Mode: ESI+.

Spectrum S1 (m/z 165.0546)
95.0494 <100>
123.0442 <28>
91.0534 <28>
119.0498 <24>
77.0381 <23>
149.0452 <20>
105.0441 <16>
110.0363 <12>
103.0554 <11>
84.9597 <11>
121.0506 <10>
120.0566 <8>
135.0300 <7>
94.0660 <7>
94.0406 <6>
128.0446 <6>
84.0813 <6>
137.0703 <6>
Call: Composition C9H9O3+; not identified further. Confidence 1.00. Retention 24 s.
Peak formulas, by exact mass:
  77.0381: C6H5+ loss of C3H4O3
  91.0534: C7H7+ loss of C2H2O3
  95.0494: C6H7O+ loss of C3H2O2
  103.0554: C8H7+ loss of CH2O3
  119.0498: C8H7O+ loss of CH2O2
  123.0442: C7H7O2+ loss of C2H2O

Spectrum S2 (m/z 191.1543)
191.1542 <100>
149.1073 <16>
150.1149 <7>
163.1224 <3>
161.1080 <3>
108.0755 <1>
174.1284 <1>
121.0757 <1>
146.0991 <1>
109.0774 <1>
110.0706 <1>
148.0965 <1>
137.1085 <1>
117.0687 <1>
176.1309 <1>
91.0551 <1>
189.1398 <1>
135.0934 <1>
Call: Composition C12H19N2+; not identified further. Confidence 0.99. Retention 162 s.
Peak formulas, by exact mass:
  91.0551: C7H7+ loss of C5H12N2
  109.0774: C6H9N2+ loss of C6H10
  117.0687: C9H9+ loss of C3H10N2
  121.0757: C7H9N2+ loss of C5H10
  137.1085: C8H13N2+ loss of C4H6
  149.1073: C9H13N2+ loss of C3H6
  161.1080: C10H13N2+ loss of C2H6
  163.1224: C10H15N2+ loss of C2H4
  174.1284: C12H16N+ loss of NH3
  191.1542: precursor

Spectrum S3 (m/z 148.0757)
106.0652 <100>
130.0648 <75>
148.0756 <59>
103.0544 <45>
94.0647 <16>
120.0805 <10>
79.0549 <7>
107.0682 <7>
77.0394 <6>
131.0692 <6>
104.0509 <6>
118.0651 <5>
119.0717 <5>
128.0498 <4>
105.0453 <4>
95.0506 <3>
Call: Composition C9H10NO+; not identified further. Class: Quinolines and derivatives. Confidence 1.00. Retention 206 s.
Peak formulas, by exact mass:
  77.0394: C6H5+ loss of C3H5NO
  79.0549: C6H7+ loss of C3H3NO
  94.0647: C6H8N+ loss of C3H2O
  103.0544: C8H7+ loss of CH3NO
  104.0509: C7H6N+ loss of C2H4O
  106.0652: C7H8N+ loss of C2H2O
  118.0651: C8H8N+ loss of CH2O
  120.0805: C8H10N+ loss of CO
  130.0648: C9H8N+ loss of H2O
  148.0756: precursor

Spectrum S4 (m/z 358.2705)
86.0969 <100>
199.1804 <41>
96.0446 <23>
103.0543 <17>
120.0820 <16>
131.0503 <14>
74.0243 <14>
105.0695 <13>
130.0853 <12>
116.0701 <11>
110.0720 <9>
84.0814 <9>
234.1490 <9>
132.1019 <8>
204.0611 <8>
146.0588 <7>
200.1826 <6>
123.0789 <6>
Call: Likely formula C18H35N3O4 ([M+H]+, ion C18H36N3O4+). Confidence 0.95. Retention 218 s.
Peak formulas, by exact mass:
  74.0243: C2H4NO2+
  84.0814: C5H10N+
  86.0969: C5H12N+
  96.0446: C5H6NO+
  103.0543: C8H7+
  105.0695: C8H9+
  110.0720: C5H8N3+
  116.0701: C5H10NO2+
  120.0820: C8H10N+
  130.0853: C6H12NO2+
  131.0503: C9H7O+
  132.1019: C6H14NO2+
  146.0588: C9H8NO+
  199.1804: C11H23N2O+ loss of C7H13NO3

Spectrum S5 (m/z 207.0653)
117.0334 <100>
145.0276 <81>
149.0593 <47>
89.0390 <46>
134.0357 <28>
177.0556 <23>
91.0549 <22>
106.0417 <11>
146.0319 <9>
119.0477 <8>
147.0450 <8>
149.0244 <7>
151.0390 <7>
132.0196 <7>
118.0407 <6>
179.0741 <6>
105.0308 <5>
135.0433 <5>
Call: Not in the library, but it fragments like IsoFerulic acid (COc1ccc(C=CC(=O)O)cc1O) offset by +12.0000 = +C. Ion C11H11O4+, neutral C11H10O4. The link is tentative. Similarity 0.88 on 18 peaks. Retention 262 s.
Peak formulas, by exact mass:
  89.0390: C7H5+ loss of C4H6O4
  91.0549: C7H7+ loss of C4H4O4
  117.0334: C8H5O+ loss of C3H6O3
  119.0477: C8H7O+ loss of C3H4O3
  135.0433: C8H7O2+ loss of C3H4O2
  145.0276: C9H5O2+ loss of C2H6O2
  147.0450: C9H7O2+ loss of C2H4O2
  149.0593: C9H9O2+ loss of C2H2O2
  177.0556: C10H9O3+ loss of CH2O

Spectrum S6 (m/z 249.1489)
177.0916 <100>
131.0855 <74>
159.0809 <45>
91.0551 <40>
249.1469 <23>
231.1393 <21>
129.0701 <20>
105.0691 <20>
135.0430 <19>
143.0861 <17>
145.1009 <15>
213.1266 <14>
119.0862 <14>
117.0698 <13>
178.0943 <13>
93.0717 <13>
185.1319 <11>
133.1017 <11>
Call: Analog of 4H-Tomentosin (C=C1C(=O)OC2CC(C)C(CCC(C)O)=CCC12); mass difference -2.0157, -H2. That gives C15H20O3 ([M+H]+). The link is tentative. Retention 218 s.
Peak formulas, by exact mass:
  91.0551: C7H7+ loss of C8H14O3
  105.0691: C8H9+ loss of C7H12O3
  117.0698: C9H9+ loss of C6H12O3
  119.0862: C9H11+ loss of C6H10O3
  129.0701: C10H9+ loss of C5H12O3
  131.0855: C10H11+ loss of C5H10O3
  133.1017: C10H13+ loss of C5H8O3
  143.0861: C11H11+ loss of C4H10O3
  145.1009: C11H13+ loss of C4H8O3
  159.0809: C11H11O+ loss of C4H10O2
  177.0916: C11H13O2+ loss of C4H8O
  185.1319: C14H17+ loss of CH2O2 + H2O
  213.1266: C15H17O+ loss of 2 H2O
  231.1393: C15H19O2+ loss of H2O
  249.1469: precursor

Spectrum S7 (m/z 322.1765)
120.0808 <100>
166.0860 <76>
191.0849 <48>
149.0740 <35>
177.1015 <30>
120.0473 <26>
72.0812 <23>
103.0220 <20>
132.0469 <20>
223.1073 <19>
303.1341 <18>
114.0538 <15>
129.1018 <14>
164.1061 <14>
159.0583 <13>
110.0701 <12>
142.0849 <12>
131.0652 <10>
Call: Likely formula C16H23N3O4 ([M+H]+, ion C16H24N3O4+). Confidence 0.94. Retention 180 s.
Structure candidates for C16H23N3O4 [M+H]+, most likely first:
  43% Val-Gly-Phe, CC(C)C(N)C(=O)NCC(=O)NC(Cc1ccccc1)C(=O)O
  57% other
Peak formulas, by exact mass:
  72.0812: C4H10N+
  110.0701: C5H8N3+
  114.0538: C5H8NO2+
  120.0808: C8H10N+
  129.1018: C6H13N2O+ loss of C10H11NO3
  142.0849: C7H12NO2+ loss of C9H12N2O2
  164.1061: C10H14NO+ loss of C6H10N2O3
  166.0860: C9H12NO2+ loss of C7H12N2O2
  177.1015: C10H13N2O+ loss of C6H11NO3
  191.0849: C15H11+ loss of CH13N3O4
  223.1073: C11H15N2O3+ loss of C5H9NO

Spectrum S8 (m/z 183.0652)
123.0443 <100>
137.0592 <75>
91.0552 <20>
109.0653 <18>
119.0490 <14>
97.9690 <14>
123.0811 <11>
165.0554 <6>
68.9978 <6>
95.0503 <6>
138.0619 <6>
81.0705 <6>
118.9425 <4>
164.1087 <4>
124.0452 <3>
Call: Likely formula C9H10O4 ([M+H]+, ion C9H11O4+). Confidence 1.00. Retention 101 s.
Structure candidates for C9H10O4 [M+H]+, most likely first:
  29% 3,5-Dihydroxyphenylpropionoic acid, O=C(O)CCc1cc(O)cc(O)c1
  3% O=C(O)CCC1=CC(=O)C(O)C=C1 (in silico)
  3% Hydroxyphenyllactic acid, O=C(O)C(O)Cc1ccc(O)cc1
  65% other
Peak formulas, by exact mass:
  68.9978: C3HO2+ loss of C6H10O2
  81.0705: C6H9+ loss of C3H2O4
  91.0552: C7H7+ loss of C2H4O4
  95.0503: C6H7O+ loss of C3H4O3
  109.0653: C7H9O+ loss of C2H2O3
  119.0490: C8H7O+ loss of CH2O2 + H2O
  123.0443: C7H7O2+ loss of C2H4O2
  137.0592: C8H9O2+ loss of CH2O2
  165.0554: C9H9O3+ loss of H2O

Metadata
Organism: Mus musculus
MS platform: maXis
Preparation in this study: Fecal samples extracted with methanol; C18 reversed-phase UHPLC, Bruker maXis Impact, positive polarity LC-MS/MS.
Extract: methanol
Material: feces
Method: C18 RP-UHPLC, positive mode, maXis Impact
Study: SEED Mouse Fecal
